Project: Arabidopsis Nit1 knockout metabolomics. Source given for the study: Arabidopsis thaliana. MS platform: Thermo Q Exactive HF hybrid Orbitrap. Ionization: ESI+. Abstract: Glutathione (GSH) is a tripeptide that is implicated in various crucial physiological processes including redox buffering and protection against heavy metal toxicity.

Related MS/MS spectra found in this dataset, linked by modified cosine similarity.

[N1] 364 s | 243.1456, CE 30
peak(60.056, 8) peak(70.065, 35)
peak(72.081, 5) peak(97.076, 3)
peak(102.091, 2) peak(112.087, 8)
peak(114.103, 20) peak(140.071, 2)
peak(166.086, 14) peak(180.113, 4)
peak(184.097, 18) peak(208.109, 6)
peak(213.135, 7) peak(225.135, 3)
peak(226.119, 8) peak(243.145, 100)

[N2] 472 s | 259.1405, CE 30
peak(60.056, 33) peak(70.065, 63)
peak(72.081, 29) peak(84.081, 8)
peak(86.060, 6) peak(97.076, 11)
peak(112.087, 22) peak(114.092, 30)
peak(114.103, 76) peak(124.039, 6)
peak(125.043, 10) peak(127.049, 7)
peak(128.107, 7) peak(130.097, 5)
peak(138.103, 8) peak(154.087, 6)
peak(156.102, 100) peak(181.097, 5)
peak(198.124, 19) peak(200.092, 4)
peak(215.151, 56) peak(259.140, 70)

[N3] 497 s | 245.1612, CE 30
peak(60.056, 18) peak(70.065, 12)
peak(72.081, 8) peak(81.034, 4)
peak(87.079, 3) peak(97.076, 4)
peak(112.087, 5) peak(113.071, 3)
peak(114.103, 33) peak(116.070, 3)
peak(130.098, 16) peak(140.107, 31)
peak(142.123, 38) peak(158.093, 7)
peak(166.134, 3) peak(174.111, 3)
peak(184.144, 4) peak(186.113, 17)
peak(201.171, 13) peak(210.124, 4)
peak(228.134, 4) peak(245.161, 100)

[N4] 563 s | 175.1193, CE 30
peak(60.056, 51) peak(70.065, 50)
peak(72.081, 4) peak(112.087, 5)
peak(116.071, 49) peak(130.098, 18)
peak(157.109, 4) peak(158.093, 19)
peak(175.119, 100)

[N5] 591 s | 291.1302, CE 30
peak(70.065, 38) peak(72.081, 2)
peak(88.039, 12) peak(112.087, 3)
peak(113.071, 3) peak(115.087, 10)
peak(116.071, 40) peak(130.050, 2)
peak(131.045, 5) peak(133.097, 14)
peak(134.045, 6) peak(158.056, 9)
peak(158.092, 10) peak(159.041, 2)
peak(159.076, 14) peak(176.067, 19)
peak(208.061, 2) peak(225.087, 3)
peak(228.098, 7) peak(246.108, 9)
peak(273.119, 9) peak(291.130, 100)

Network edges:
N5 - N4: 116.011 (+C4H4O4)
N1 - N4: 68.026 (+C4H4O)
N3 - N4: 70.042 (+C4H6O)
N2 - N3: 13.979 (+O -H2)

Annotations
N4: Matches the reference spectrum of Arginine. Formula C6H14N4O2, ion [M+H]+, structure NC(N)=NCCCC(N)C(=O)O. Belongs to Carboxylic acids and derivatives.
N5: Argininosuccinic acid, C10H18N4O6, [M+H]+, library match (level 2). SMILES C(CCC(N)C(=O)O)NC(=N)NC(CC(=O)O)C(=O)O. Compound class: Carboxylic acids and derivatives.
N1: Ion formula probably C10H19N4O3+.
N3: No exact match. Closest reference: Octopine, CC(NC(CCCN=C(N)N)C(=O)O)C(=O)O ([M+H]+ 247.1401), shifted by -1.9793 (+CH2 -O). Likely C10H20N4O3, observed as [M+H]+. Treat the relationship as a lead only.
N2: Ion C10H19N4O4+, likely [M+H]+ of C10H18N4O4; structure open. Likely class: Carboxylic acids and derivatives.
